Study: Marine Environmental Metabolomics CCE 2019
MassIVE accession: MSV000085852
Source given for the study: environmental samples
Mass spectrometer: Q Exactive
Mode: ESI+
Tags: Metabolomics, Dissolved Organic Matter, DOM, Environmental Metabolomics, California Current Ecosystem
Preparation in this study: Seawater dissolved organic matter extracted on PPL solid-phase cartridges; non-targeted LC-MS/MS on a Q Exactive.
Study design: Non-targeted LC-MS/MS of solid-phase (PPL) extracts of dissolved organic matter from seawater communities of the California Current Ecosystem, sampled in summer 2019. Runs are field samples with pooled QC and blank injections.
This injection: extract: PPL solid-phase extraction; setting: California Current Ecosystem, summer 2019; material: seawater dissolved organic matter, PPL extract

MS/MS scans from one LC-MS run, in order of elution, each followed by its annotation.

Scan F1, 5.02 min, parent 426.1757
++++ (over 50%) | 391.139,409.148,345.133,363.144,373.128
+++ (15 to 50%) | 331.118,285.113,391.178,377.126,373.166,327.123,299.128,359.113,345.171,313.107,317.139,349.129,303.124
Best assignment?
The ion is C20H28NO9+. Estimated probability 1.00.
Peaks:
- m/z 285.113 C17H17O4+ loss of C3H11NO5
- m/z 299.128 C18H19O4+ loss of C2H9NO5
- m/z 303.124 C17H19O5+ loss of C3H9NO4
- m/z 313.107 C18H17O5+ loss of C2H11NO4
- m/z 317.139 C18H21O5+ loss of C2H7NO4
- m/z 327.123 C19H19O5+ loss of CH9NO4
- m/z 331.118 C18H19O6+ loss of C2H9NO3
- m/z 345.133 C19H21O6+ loss of CH7NO3
- m/z 349.129 C18H21O7+ loss of C2H7NO2
- m/z 359.113 C19H19O7+ loss of CH9NO2
- m/z 363.144 C19H23O7+ loss of CH5NO2
- m/z 373.128 C20H21O7+ loss of 2 H2O + NH3
- m/z 377.126 C19H21O8+ loss of CH7NO
- m/z 391.139 C20H23O8+ loss of H2O + NH3

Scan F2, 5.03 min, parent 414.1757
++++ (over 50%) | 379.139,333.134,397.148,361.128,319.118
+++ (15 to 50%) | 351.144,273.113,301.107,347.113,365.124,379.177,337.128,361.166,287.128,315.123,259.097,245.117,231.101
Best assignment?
Ion C19H28NO9+, likely [M+NH4]+ of C19H24O9; structure open. Estimated probability 0.97.
Peaks:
- m/z 231.101 C14H15O3+ loss of C5H13NO6
- m/z 245.117 C15H17O3+ loss of C4H11NO6
- m/z 273.113 C16H17O4+ loss of C3H11NO5
- m/z 287.128 C17H19O4+ loss of C2H9NO5
- m/z 301.107 C17H17O5+ loss of C2H11NO4
- m/z 315.123 C18H19O5+ loss of CH9NO4
- m/z 319.118 C17H19O6+ loss of C2H9NO3
- m/z 333.134 C18H21O6+ loss of CH7NO3
- m/z 337.128 C17H21O7+ loss of C2H7NO2
- m/z 347.113 C18H19O7+ loss of CH9NO2
- m/z 351.144 C18H23O7+ loss of CH5NO2
- m/z 361.128 C19H21O7+ loss of 2 H2O + NH3
- m/z 365.124 C18H21O8+ loss of CH7NO
- m/z 379.139 C19H23O8+ loss of H2O + NH3

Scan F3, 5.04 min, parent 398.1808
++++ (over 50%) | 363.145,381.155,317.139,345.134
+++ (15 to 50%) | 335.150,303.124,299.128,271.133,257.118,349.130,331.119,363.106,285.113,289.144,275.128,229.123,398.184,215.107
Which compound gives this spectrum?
Ion C19H28NO8+, likely [M+NH4]+ of C19H24O8; structure open. Estimated probability 0.99.
Peaks:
- m/z 215.107 C14H15O2+ loss of C5H13NO6
- m/z 229.123 C15H17O2+ loss of C4H11NO6
- m/z 257.118 C16H17O3+ loss of C3H11NO5
- m/z 271.133 C17H19O3+ loss of C2H9NO5
- m/z 275.128 C16H19O4+ loss of C3H9NO4
- m/z 285.113 C17H17O4+ loss of C2H11NO4
- m/z 289.144 C17H21O4+ loss of C2H7NO4
- m/z 299.128 C18H19O4+ loss of CH9NO4
- m/z 303.124 C17H19O5+ loss of C2H9NO3
- m/z 317.139 C18H21O5+ loss of CH7NO3
- m/z 331.119 C18H19O6+ loss of CH9NO2
- m/z 335.150 C18H23O6+ loss of CH5NO2
- m/z 345.134 C19H21O6+ loss of 2 H2O + NH3
- m/z 349.130 C18H21O7+ loss of CH7NO
- m/z 363.145 C19H23O7+ loss of H2O + NH3
- m/z 381.155 C19H25O8+ loss of NH3
- m/z 398.184 precursor

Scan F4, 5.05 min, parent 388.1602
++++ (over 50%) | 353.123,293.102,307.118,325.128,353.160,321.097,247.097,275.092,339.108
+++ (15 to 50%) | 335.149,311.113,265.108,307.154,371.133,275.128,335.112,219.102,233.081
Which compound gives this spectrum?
Ion C17H26NO9+, likely [M+NH4]+ of C17H22O9; structure open. Class: Prenol lipids. Estimated probability 0.99.
Peaks:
- m/z 219.102 C13H15O3+ loss of C4H11NO6
- m/z 247.097 C14H15O4+ loss of C3H11NO5
- m/z 265.108 C14H17O5+ loss of C3H9NO4
- m/z 275.092 C15H15O5+ loss of C2H11NO4
- m/z 275.128 C16H19O4+ loss of CH7NO5
- m/z 293.102 C15H17O6+ loss of C2H9NO3
- m/z 307.118 C16H19O6+ loss of CH7NO3
- m/z 311.113 C15H19O7+ loss of C2H7NO2
- m/z 321.097 C16H17O7+ loss of CH9NO2
- m/z 325.128 C16H21O7+ loss of CH5NO2
- m/z 335.112 C17H19O7+ loss of 2 H2O + NH3
- m/z 339.108 C16H19O8+ loss of CH7NO
- m/z 353.123 C17H21O8+ loss of H2O + NH3
- m/z 371.133 C17H23O9+ loss of NH3

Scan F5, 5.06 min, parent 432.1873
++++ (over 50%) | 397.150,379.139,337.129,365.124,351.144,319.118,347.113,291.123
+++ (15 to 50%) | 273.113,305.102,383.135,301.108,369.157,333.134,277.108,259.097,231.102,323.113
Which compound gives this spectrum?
Ion C19H30NO10+, likely [M+NH4]+ of C19H26O10; structure open. Estimated probability 0.93.
Peaks:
- m/z 231.102 C14H15O3+
- m/z 273.113 C16H17O4+ loss of C3H13NO6
- m/z 291.123 C16H19O5+ loss of C3H11NO5
- m/z 301.108 C17H17O5+ loss of C2H13NO5
- m/z 305.102 C16H17O6+ loss of C3H13NO4
- m/z 319.118 C17H19O6+ loss of C2H11NO4
- m/z 323.113 C16H19O7+ loss of C3H11NO3
- m/z 333.134 C18H21O6+ loss of CH9NO4
- m/z 337.129 C17H21O7+ loss of C2H9NO3
- m/z 347.113 C18H19O7+ loss of CH11NO3
- m/z 351.144 C18H23O7+ loss of CH7NO3
- m/z 365.124 C18H21O8+ loss of CH9NO2
- m/z 369.157 C18H25O8+ loss of CH5NO2
- m/z 379.139 C19H23O8+ loss of 2 H2O + NH3
- m/z 383.135 C18H23O9+ loss of CH7NO
- m/z 397.150 C19H25O9+ loss of H2O + NH3

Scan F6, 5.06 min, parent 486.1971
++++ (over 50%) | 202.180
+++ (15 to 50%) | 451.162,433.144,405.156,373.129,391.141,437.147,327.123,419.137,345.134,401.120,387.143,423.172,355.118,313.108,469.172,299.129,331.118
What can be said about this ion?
The ion is C22H32NO11+. Estimated probability 0.98.
Peaks:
- m/z 202.180 C11H24NO2+
- m/z 327.123 C19H19O5+ loss of C3H13NO6
- m/z 345.134 C19H21O6+ loss of C3H11NO5
- m/z 355.118 C20H19O6+ loss of C2H13NO5
- m/z 373.129 C20H21O7+ loss of C2H11NO4
- m/z 387.143 C21H23O7+ loss of CH9NO4
- m/z 391.141 C20H23O8+ loss of C2H9NO3
- m/z 405.156 C21H25O8+ loss of CH7NO3
- m/z 437.147 C21H25O10+ loss of CH7NO
- m/z 451.162 C22H27O10+ loss of H2O + NH3
- m/z 469.172 C22H29O11+ loss of NH3

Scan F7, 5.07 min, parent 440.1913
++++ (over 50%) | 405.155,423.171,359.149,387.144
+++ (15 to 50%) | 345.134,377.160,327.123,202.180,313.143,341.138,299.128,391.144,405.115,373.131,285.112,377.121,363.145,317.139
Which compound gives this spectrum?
The ion is C21H30NO9+. Estimated probability 0.99.
Peaks:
- m/z 202.180 C11H24NO2+
- m/z 299.128 C18H19O4+ loss of C3H11NO5
- m/z 313.143 C19H21O4+ loss of C2H9NO5
- m/z 317.139 C18H21O5+ loss of C3H9NO4
- m/z 327.123 C19H19O5+ loss of C2H11NO4
- m/z 341.138 C20H21O5+ loss of CH9NO4
- m/z 345.134 C19H21O6+ loss of C2H9NO3
- m/z 359.149 C20H23O6+ loss of CH7NO3
- m/z 363.145 C19H23O7+ loss of C2H7NO2
- m/z 377.160 C20H25O7+ loss of CH5NO2
- m/z 387.144 C21H23O7+ loss of 2 H2O + NH3
- m/z 405.155 C21H25O8+ loss of H2O + NH3

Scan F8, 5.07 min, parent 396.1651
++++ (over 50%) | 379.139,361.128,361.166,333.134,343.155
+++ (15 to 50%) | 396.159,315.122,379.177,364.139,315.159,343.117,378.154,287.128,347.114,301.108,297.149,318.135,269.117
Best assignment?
The ion is C19H26NO8+. Estimated probability 0.99.
Peaks:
- m/z 269.117 C17H17O3+ loss of C2H9NO5
- m/z 287.128 C17H19O4+ loss of C2H7NO4
- m/z 301.108 C17H17O5+ loss of C2H9NO3
- m/z 315.122 C18H19O5+ loss of CH7NO3
- m/z 318.135 C17H20NO5+ loss of C2H6O3
- m/z 333.134 C18H21O6+ loss of CH5NO2
- m/z 343.117 C19H19O6+ loss of 2 H2O + NH3
- m/z 347.114 C18H19O7+ loss of CH7NO
- m/z 361.128 C19H21O7+ loss of H2O + NH3
- m/z 364.139 C18H22NO7+ loss of CH4O
- m/z 378.154 C19H24NO7+ loss of H2O
- m/z 379.139 C19H23O8+ loss of NH3

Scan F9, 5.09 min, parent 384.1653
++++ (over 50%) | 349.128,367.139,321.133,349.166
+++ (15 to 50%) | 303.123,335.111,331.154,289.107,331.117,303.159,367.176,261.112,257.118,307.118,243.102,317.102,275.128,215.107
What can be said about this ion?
The ion is C18H26NO8+. Estimated probability 1.00.
Peaks:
- m/z 215.107 C14H15O2+ loss of C4H11NO6
- m/z 243.102 C15H15O3+ loss of C3H11NO5
- m/z 257.118 C16H17O3+ loss of C2H9NO5
- m/z 261.112 C15H17O4+ loss of C3H9NO4
- m/z 275.128 C16H19O4+ loss of C2H7NO4
- m/z 289.107 C16H17O5+ loss of C2H9NO3
- m/z 303.123 C17H19O5+ loss of CH7NO3
- m/z 307.118 C16H19O6+ loss of C2H7NO2
- m/z 317.102 C17H17O6+ loss of CH9NO2
- m/z 321.133 C17H21O6+ loss of CH5NO2
- m/z 331.117 C18H19O6+ loss of 2 H2O + NH3
- m/z 349.128 C18H21O7+ loss of H2O + NH3
- m/z 367.139 C18H23O8+ loss of NH3

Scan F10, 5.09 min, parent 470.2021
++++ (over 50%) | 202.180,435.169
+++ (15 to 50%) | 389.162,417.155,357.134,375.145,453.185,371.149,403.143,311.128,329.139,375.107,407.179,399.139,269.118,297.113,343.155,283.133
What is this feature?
The ion is C22H32NO10+. Estimated probability 0.97.
Peaks:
- m/z 202.180 C11H24NO2+
- m/z 311.128 C19H19O4+ loss of C3H13NO6
- m/z 329.139 C19H21O5+ loss of C3H11NO5
- m/z 343.155 C20H23O5+ loss of C2H9NO5
- m/z 357.134 C20H21O6+ loss of C2H11NO4
- m/z 371.149 C21H23O6+ loss of CH9NO4
- m/z 375.107 C19H19O8+ loss of C3H13NO2
- m/z 375.145 C20H23O7+ loss of C2H9NO3
- m/z 407.179 C17H29NO10+•
- m/z 417.155 C22H25O8+ loss of 2 H2O + NH3

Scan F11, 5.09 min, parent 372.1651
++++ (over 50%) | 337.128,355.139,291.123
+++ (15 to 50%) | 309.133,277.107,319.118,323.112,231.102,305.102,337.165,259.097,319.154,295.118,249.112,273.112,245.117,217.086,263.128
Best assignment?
Ion C17H26NO8+, likely [M+NH4]+ of C17H22O8; structure open. Estimated probability 0.99.
Peaks:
- m/z 231.102 C14H15O3+ loss of C3H11NO5
- m/z 245.117 C15H17O3+ loss of C2H9NO5
- m/z 249.112 C14H17O4+ loss of C3H9NO4
- m/z 259.097 C15H15O4+ loss of C2H11NO4
- m/z 263.128 C15H19O4+ loss of C2H7NO4
- m/z 273.112 C16H17O4+ loss of CH9NO4
- m/z 277.107 C15H17O5+ loss of C2H9NO3
- m/z 291.123 C16H19O5+ loss of CH7NO3
- m/z 295.118 C15H19O6+ loss of C2H7NO2
- m/z 305.102 C16H17O6+ loss of CH9NO2
- m/z 309.133 C16H21O6+ loss of CH5NO2
- m/z 319.118 C17H19O6+ loss of 2 H2O + NH3
- m/z 323.112 C16H19O7+ loss of CH7NO
- m/z 337.128 C17H21O7+ loss of H2O + NH3
- m/z 355.139 C17H23O8+ loss of NH3

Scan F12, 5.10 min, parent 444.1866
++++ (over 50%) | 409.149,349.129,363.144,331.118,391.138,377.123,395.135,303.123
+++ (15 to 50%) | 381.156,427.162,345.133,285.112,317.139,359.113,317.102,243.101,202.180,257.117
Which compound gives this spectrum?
The ion is C20H30NO10+. Estimated probability 1.00.
Peaks:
- m/z 202.180 C11H24NO2+
- m/z 243.101 C15H15O3+
- m/z 285.112 C17H17O4+ loss of C3H13NO6
- m/z 303.123 C17H19O5+ loss of C3H11NO5
- m/z 317.102 C17H17O6+ loss of C3H13NO4
- m/z 317.139 C18H21O5+ loss of C2H9NO5
- m/z 331.118 C18H19O6+ loss of C2H11NO4
- m/z 345.133 C19H21O6+ loss of CH9NO4
- m/z 349.129 C18H21O7+ loss of C2H9NO3
- m/z 359.113 C19H19O7+ loss of CH11NO3
- m/z 363.144 C19H23O7+ loss of CH7NO3
- m/z 377.123 C19H21O8+ loss of CH9NO2
- m/z 381.156 C19H25O8+ loss of CH5NO2
- m/z 391.138 C20H23O8+ loss of 2 H2O + NH3
- m/z 395.135 C19H23O9+ loss of CH7NO
- m/z 409.149 C20H25O9+ loss of H2O + NH3
- m/z 427.162 C20H27O10+ loss of NH3

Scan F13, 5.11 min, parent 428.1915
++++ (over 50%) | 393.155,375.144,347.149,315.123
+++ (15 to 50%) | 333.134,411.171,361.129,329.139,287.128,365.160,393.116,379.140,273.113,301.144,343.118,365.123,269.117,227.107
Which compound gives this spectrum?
Ion C20H30NO9+, likely [M+NH4]+ of C20H26O9; structure open. Estimated probability 0.98.
Peaks:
- m/z 227.107 C15H15O2+
- m/z 269.117 C17H17O3+ loss of C3H13NO6
- m/z 287.128 C17H19O4+ loss of C3H11NO5
- m/z 301.144 C18H21O4+ loss of C2H9NO5
- m/z 315.123 C18H19O5+ loss of C2H11NO4
- m/z 329.139 C19H21O5+ loss of CH9NO4
- m/z 333.134 C18H21O6+ loss of C2H9NO3
- m/z 343.118 C19H19O6+ loss of CH11NO3
- m/z 347.149 C19H23O6+ loss of CH7NO3
- m/z 361.129 C19H21O7+ loss of CH9NO2
- m/z 365.123 C18H21O8+ loss of C2H9NO
- m/z 365.160 C19H25O7+ loss of CH5NO2
- m/z 375.144 C20H23O7+ loss of 2 H2O + NH3
- m/z 379.140 C19H23O8+ loss of CH7NO
- m/z 393.155 C20H25O8+ loss of H2O + NH3

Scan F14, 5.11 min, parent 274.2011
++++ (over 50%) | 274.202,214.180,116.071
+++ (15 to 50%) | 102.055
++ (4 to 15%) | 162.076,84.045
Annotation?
Ion C14H28NO4+, likely [M+H]+ of C14H27NO4; structure open. Class: Carboxylic acids and derivatives. Estimated probability 0.99.
Peaks:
- m/z 84.045 C4H6NO+ loss of C10H22O3
- m/z 102.055 C4H8NO2+ loss of C10H20O2
- m/z 116.071 C5H10NO2+ loss of C9H18O2
- m/z 162.076 C6H12NO4+ loss of C8H16
- m/z 214.180 C12H24NO2+ loss of C2H4O2
- m/z 274.202 precursor
Ranked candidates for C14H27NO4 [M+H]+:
- 3-[2-carboxyethyl(octyl)amino]propanoic acid, CCCCCCCCN(CCC(=O)O)CCC(=O)O: 0.36
- 3-[2-carboxyethyl(2-ethylhexyl)amino]propanoic acid, CCCCC(CC)CN(CCC(=O)O)CCC(=O)O: 0.18
- not listed: 0.46

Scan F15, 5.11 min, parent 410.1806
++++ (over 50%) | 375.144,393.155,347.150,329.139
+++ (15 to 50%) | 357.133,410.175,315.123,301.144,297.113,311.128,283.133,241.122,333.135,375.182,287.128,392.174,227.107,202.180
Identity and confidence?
The ion is C20H28NO8+. Estimated probability 1.00.
Peaks:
- m/z 227.107 C15H15O2+ loss of C5H13NO6
- m/z 241.122 C16H17O2+ loss of C4H11NO6
- m/z 283.133 C18H19O3+ loss of C2H9NO5
- m/z 287.128 C17H19O4+ loss of C3H9NO4
- m/z 297.113 C18H17O4+ loss of C2H11NO4
- m/z 301.144 C18H21O4+ loss of C2H7NO4
- m/z 311.128 C19H19O4+ loss of CH9NO4
- m/z 315.123 C18H19O5+ loss of C2H9NO3
- m/z 329.139 C19H21O5+ loss of CH7NO3
- m/z 333.135 C18H21O6+ loss of C2H7NO2
- m/z 347.150 C19H23O6+ loss of CH5NO2
- m/z 357.133 C20H21O6+ loss of 2 H2O + NH3
- m/z 375.144 C20H23O7+ loss of H2O + NH3
- m/z 393.155 C20H25O8+ loss of NH3

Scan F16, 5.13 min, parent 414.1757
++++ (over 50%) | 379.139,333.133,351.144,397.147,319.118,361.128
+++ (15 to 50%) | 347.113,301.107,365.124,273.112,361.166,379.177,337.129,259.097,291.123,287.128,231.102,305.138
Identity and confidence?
Ion C19H28NO9+, likely [M+NH4]+ of C19H24O9; structure open. Estimated probability 0.99.
Peaks:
- m/z 231.102 C14H15O3+ loss of C5H13NO6
- m/z 273.112 C16H17O4+ loss of C3H11NO5
- m/z 287.128 C17H19O4+ loss of C2H9NO5
- m/z 291.123 C16H19O5+ loss of C3H9NO4
- m/z 301.107 C17H17O5+ loss of C2H11NO4
- m/z 305.138 C17H21O5+ loss of C2H7NO4
- m/z 319.118 C17H19O6+ loss of C2H9NO3
- m/z 333.133 C18H21O6+ loss of CH7NO3
- m/z 337.129 C17H21O7+ loss of C2H7NO2
- m/z 347.113 C18H19O7+ loss of CH9NO2
- m/z 351.144 C18H23O7+ loss of CH5NO2
- m/z 361.128 C19H21O7+ loss of 2 H2O + NH3
- m/z 365.124 C18H21O8+ loss of CH7NO
- m/z 379.139 C19H23O8+ loss of H2O + NH3

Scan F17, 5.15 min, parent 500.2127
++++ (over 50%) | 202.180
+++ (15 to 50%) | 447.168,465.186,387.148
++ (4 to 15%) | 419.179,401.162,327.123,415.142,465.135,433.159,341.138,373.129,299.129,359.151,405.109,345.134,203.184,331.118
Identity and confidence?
The ion is C23H34NO11+. Estimated probability 0.99.
Peaks:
- m/z 202.180 C11H24NO2+
- m/z 341.138 C20H21O5+ loss of C3H13NO6
- m/z 359.151 C20H23O6+ loss of C3H11NO5
- m/z 373.129 C20H21O7+ loss of C3H13NO4
- m/z 419.179 C18H29NO10+•
- m/z 433.159 C18H27NO11+•
- m/z 447.168 C23H27O9+ loss of 2 H2O + NH3

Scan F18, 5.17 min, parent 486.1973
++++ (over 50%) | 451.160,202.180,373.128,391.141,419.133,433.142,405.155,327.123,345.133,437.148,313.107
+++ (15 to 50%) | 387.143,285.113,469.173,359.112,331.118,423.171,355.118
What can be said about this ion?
The ion is C22H32NO11+. Estimated probability 1.00.
Peaks:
- m/z 202.180 C11H24NO2+
- m/z 327.123 C19H19O5+ loss of C3H13NO6
- m/z 345.133 C19H21O6+ loss of C3H11NO5
- m/z 355.118 C20H19O6+ loss of C2H13NO5
- m/z 359.112 C19H19O7+ loss of C3H13NO4
- m/z 373.128 C20H21O7+ loss of C2H11NO4
- m/z 387.143 C21H23O7+ loss of CH9NO4
- m/z 391.141 C20H23O8+ loss of C2H9NO3
- m/z 405.155 C21H25O8+ loss of CH7NO3
- m/z 419.133 C21H23O9+ loss of CH9NO2
- m/z 451.160 C22H27O10+ loss of H2O + NH3
- m/z 469.173 C22H29O11+ loss of NH3

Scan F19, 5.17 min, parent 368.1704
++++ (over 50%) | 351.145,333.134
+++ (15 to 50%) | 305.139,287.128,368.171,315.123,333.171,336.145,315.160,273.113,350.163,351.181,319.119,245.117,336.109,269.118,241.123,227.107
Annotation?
The ion is C18H26NO7+. Estimated probability 1.00.
Peaks:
- m/z 227.107 C15H15O2+ loss of C3H11NO5
- m/z 241.123 C16H17O2+ loss of C2H9NO5
- m/z 245.117 C15H17O3+ loss of C3H9NO4
- m/z 269.118 C17H17O3+ loss of CH9NO4
- m/z 273.113 C16H17O4+ loss of C2H9NO3
- m/z 287.128 C17H19O4+ loss of CH7NO3
- m/z 305.139 C17H21O5+ loss of CH5NO2
- m/z 315.123 C18H19O5+ loss of 2 H2O + NH3
- m/z 319.119 C17H19O6+ loss of CH7NO
- m/z 333.134 C18H21O6+ loss of H2O + NH3
- m/z 336.145 C17H22NO6+ loss of CH4O
- m/z 351.145 C18H23O7+ loss of NH3
- m/z 368.171 precursor

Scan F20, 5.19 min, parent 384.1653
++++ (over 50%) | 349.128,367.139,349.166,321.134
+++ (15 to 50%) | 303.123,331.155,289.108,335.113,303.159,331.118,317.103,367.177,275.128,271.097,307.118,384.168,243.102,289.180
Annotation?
Ion C18H26NO8+, likely [M+NH4]+ of C18H22O8; structure open. Estimated probability 0.98.
Peaks:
- m/z 243.102 C15H15O3+ loss of C3H11NO5
- m/z 271.097 C16H15O4+ loss of C2H11NO4
- m/z 275.128 C16H19O4+ loss of C2H7NO4
- m/z 289.108 C16H17O5+ loss of C2H9NO3
- m/z 303.123 C17H19O5+ loss of CH7NO3
- m/z 307.118 C16H19O6+ loss of C2H7NO2
- m/z 317.103 C17H17O6+ loss of CH9NO2
- m/z 321.134 C17H21O6+ loss of CH5NO2
- m/z 331.118 C18H19O6+ loss of 2 H2O + NH3
- m/z 335.113 C17H19O7+ loss of CH7NO
- m/z 349.128 C18H21O7+ loss of H2O + NH3
- m/z 367.139 C18H23O8+ loss of NH3
- m/z 384.168 precursor

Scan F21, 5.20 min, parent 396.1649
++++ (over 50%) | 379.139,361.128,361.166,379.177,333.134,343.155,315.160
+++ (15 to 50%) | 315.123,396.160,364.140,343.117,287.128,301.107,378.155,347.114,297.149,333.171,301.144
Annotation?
The ion is C19H26NO8+. Estimated probability 0.98.
Peaks:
- m/z 287.128 C17H19O4+ loss of C2H7NO4
- m/z 301.107 C17H17O5+ loss of C2H9NO3
- m/z 301.144 C18H21O4+ loss of CH5NO4
- m/z 315.123 C18H19O5+ loss of CH7NO3
- m/z 333.134 C18H21O6+ loss of CH5NO2
- m/z 343.117 C19H19O6+ loss of 2 H2O + NH3
- m/z 347.114 C18H19O7+ loss of CH7NO
- m/z 361.128 C19H21O7+ loss of H2O + NH3
- m/z 364.140 C18H22NO7+ loss of CH4O
- m/z 378.155 C19H24NO7+ loss of H2O
- m/z 379.139 C19H23O8+ loss of NH3

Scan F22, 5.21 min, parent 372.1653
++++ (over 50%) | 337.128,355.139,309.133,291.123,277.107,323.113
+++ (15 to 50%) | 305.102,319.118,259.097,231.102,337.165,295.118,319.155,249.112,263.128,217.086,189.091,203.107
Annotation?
Ion C17H26NO8+, likely [M+NH4]+ of C17H22O8; structure open. Estimated probability 0.99.
Peaks:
- m/z 189.091 C12H13O2+ loss of C5H13NO6
- m/z 203.107 C13H15O2+ loss of C4H11NO6
- m/z 231.102 C14H15O3+ loss of C3H11NO5
- m/z 249.112 C14H17O4+ loss of C3H9NO4
- m/z 259.097 C15H15O4+ loss of C2H11NO4
- m/z 263.128 C15H19O4+ loss of C2H7NO4
- m/z 277.107 C15H17O5+ loss of C2H9NO3
- m/z 291.123 C16H19O5+ loss of CH7NO3
- m/z 295.118 C15H19O6+ loss of C2H7NO2
- m/z 305.102 C16H17O6+ loss of CH9NO2
- m/z 309.133 C16H21O6+ loss of CH5NO2
- m/z 319.118 C17H19O6+ loss of 2 H2O + NH3
- m/z 323.113 C16H19O7+ loss of CH7NO
- m/z 337.128 C17H21O7+ loss of H2O + NH3
- m/z 355.139 C17H23O8+ loss of NH3

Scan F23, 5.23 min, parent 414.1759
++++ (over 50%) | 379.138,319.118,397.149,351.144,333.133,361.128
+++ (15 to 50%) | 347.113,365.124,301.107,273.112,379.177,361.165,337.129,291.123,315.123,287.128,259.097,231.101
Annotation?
Ion C19H28NO9+, likely [M+NH4]+ of C19H24O9; structure open. Estimated probability 0.98.
Peaks:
- m/z 231.101 C14H15O3+ loss of C5H13NO6
- m/z 273.112 C16H17O4+ loss of C3H11NO5
- m/z 287.128 C17H19O4+ loss of C2H9NO5
- m/z 291.123 C16H19O5+ loss of C3H9NO4
- m/z 301.107 C17H17O5+ loss of C2H11NO4
- m/z 315.123 C18H19O5+ loss of CH9NO4
- m/z 319.118 C17H19O6+ loss of C2H9NO3
- m/z 333.133 C18H21O6+ loss of CH7NO3
- m/z 337.129 C17H21O7+ loss of C2H7NO2
- m/z 347.113 C18H19O7+ loss of CH9NO2
- m/z 351.144 C18H23O7+ loss of CH5NO2
- m/z 361.128 C19H21O7+ loss of 2 H2O + NH3
- m/z 365.124 C18H21O8+ loss of CH7NO
- m/z 379.138 C19H23O8+ loss of H2O + NH3
- m/z 397.149 C19H25O9+ loss of NH3

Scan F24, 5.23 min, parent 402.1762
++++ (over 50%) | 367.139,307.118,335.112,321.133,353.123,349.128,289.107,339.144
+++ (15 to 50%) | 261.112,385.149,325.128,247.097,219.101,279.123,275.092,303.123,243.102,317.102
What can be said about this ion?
Ion C18H28NO9+, likely [M+NH4]+ of C18H24O9; structure open. Estimated probability 0.97.
Peaks:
- m/z 219.101 C13H15O3+ loss of C5H13NO6
- m/z 243.102 C15H15O3+ loss of C3H13NO6
- m/z 261.112 C15H17O4+ loss of C3H11NO5
- m/z 275.092 C15H15O5+ loss of C3H13NO4
- m/z 279.123 C15H19O5+ loss of C3H9NO4
- m/z 289.107 C16H17O5+ loss of C2H11NO4
- m/z 303.123 C17H19O5+ loss of CH9NO4
- m/z 307.118 C16H19O6+ loss of C2H9NO3
- m/z 317.102 C17H17O6+ loss of CH11NO3
- m/z 321.133 C17H21O6+ loss of CH7NO3
- m/z 325.128 C16H21O7+ loss of C2H7NO2
- m/z 335.112 C17H19O7+ loss of CH9NO2
- m/z 339.144 C17H23O7+ loss of CH5NO2
- m/z 349.128 C18H21O7+ loss of 2 H2O + NH3
- m/z 353.123 C17H21O8+ loss of CH7NO
- m/z 367.139 C18H23O8+ loss of H2O + NH3
- m/z 385.149 C18H25O9+ loss of NH3

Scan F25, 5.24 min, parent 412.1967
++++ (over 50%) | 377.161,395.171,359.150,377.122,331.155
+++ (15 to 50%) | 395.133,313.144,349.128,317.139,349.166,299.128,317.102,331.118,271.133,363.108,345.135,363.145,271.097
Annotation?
Ion C20H30NO8+, likely [M+NH4]+ of C20H26O8; structure open. Estimated probability 0.96.
Peaks:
- m/z 271.133 C17H19O3+ loss of C3H11NO5
- m/z 299.128 C18H19O4+ loss of C2H11NO4
- m/z 313.144 C19H21O4+ loss of CH9NO4
- m/z 317.102 C17H17O6+ loss of C3H13NO2
- m/z 317.139 C18H21O5+ loss of C2H9NO3
- m/z 331.118 C18H19O6+ loss of C2H11NO2
- m/z 331.155 C19H23O5+ loss of CH7NO3
- m/z 345.135 C19H21O6+ loss of CH9NO2
- m/z 349.128 C18H21O7+ loss of C2H9NO
- m/z 349.166 C19H25O6+ loss of CH5NO2
- m/z 359.150 C20H23O6+ loss of 2 H2O + NH3
- m/z 363.145 C19H23O7+ loss of CH7NO
- m/z 377.161 C20H25O7+ loss of H2O + NH3
- m/z 395.171 C20H27O8+ loss of NH3

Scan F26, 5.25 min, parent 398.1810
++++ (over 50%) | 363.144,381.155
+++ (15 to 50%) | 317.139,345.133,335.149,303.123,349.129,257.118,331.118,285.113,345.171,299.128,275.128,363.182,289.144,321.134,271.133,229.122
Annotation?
Ion C19H28NO8+, likely [M+NH4]+ of C19H24O8; structure open. Estimated probability 0.98.
Peaks:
- m/z 229.122 C15H17O2+ loss of C4H11NO6
- m/z 257.118 C16H17O3+ loss of C3H11NO5
- m/z 271.133 C17H19O3+ loss of C2H9NO5
- m/z 275.128 C16H19O4+ loss of C3H9NO4
- m/z 285.113 C17H17O4+ loss of C2H11NO4
- m/z 289.144 C17H21O4+ loss of C2H7NO4
- m/z 299.128 C18H19O4+ loss of CH9NO4
- m/z 303.123 C17H19O5+ loss of C2H9NO3
- m/z 317.139 C18H21O5+ loss of CH7NO3
- m/z 321.134 C17H21O6+ loss of C2H7NO2
- m/z 331.118 C18H19O6+ loss of CH9NO2
- m/z 335.149 C18H23O6+ loss of CH5NO2
- m/z 345.133 C19H21O6+ loss of 2 H2O + NH3
- m/z 349.129 C18H21O7+ loss of CH7NO
- m/z 363.144 C19H23O7+ loss of H2O + NH3
- m/z 381.155 C19H25O8+ loss of NH3

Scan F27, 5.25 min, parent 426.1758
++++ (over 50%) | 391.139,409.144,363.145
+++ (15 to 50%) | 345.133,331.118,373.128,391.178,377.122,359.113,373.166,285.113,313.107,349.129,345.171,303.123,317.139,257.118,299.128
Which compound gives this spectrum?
Ion C20H28NO9+, likely [M+NH4]+ of C20H24O9; structure open. Estimated probability 0.99.
Peaks:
- m/z 257.118 C16H17O3+ loss of C4H11NO6
- m/z 285.113 C17H17O4+ loss of C3H11NO5
- m/z 299.128 C18H19O4+ loss of C2H9NO5
- m/z 303.123 C17H19O5+ loss of C3H9NO4
- m/z 313.107 C18H17O5+ loss of C2H11NO4
- m/z 317.139 C18H21O5+ loss of C2H7NO4
- m/z 331.118 C18H19O6+ loss of C2H9NO3
- m/z 345.133 C19H21O6+ loss of CH7NO3
- m/z 349.129 C18H21O7+ loss of C2H7NO2
- m/z 359.113 C19H19O7+ loss of CH9NO2
- m/z 363.145 C19H23O7+ loss of CH5NO2
- m/z 373.128 C20H21O7+ loss of 2 H2O + NH3
- m/z 391.139 C20H23O8+ loss of H2O + NH3

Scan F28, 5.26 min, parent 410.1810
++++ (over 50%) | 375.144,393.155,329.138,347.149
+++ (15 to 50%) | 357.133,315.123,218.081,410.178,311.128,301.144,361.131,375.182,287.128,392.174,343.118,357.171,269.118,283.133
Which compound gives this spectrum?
The ion is C20H28NO8+. Estimated probability 1.00.
Peaks:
- m/z 218.081 C12H12NO3+ loss of C8H16O5
- m/z 269.118 C17H17O3+ loss of C3H11NO5
- m/z 283.133 C18H19O3+ loss of C2H9NO5
- m/z 287.128 C17H19O4+ loss of C3H9NO4
- m/z 301.144 C18H21O4+ loss of C2H7NO4
- m/z 311.128 C19H19O4+ loss of CH9NO4
- m/z 315.123 C18H19O5+ loss of C2H9NO3
- m/z 329.138 C19H21O5+ loss of CH7NO3
- m/z 343.118 C19H19O6+ loss of CH9NO2
- m/z 347.149 C19H23O6+ loss of CH5NO2
- m/z 357.133 C20H21O6+ loss of 2 H2O + NH3
- m/z 375.144 C20H23O7+ loss of H2O + NH3
- m/z 393.155 C20H25O8+ loss of NH3
- m/z 410.178 precursor

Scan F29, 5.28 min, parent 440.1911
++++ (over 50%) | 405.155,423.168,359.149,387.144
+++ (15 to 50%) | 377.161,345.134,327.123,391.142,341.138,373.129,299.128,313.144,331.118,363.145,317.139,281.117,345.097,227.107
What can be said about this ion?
Ion C21H30NO9+, likely [M+NH4]+ of C21H26O9; structure open. Estimated probability 0.95.
Peaks:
- m/z 227.107 C15H15O2+
- m/z 281.117 C18H17O3+ loss of C3H13NO6
- m/z 299.128 C18H19O4+ loss of C3H11NO5
- m/z 313.144 C19H21O4+ loss of C2H9NO5
- m/z 317.139 C18H21O5+ loss of C3H9NO4
- m/z 327.123 C19H19O5+ loss of C2H11NO4
- m/z 331.118 C18H19O6+ loss of C3H11NO3
- m/z 341.138 C20H21O5+ loss of CH9NO4
- m/z 345.097 C18H17O7+ loss of C3H13NO2
- m/z 345.134 C19H21O6+ loss of C2H9NO3
- m/z 359.149 C20H23O6+ loss of CH7NO3
- m/z 363.145 C19H23O7+ loss of C2H7NO2
- m/z 373.129 C20H21O7+ loss of CH9NO2
- m/z 377.161 C20H25O7+ loss of CH5NO2
- m/z 387.144 C21H23O7+ loss of 2 H2O + NH3
- m/z 405.155 C21H25O8+ loss of H2O + NH3
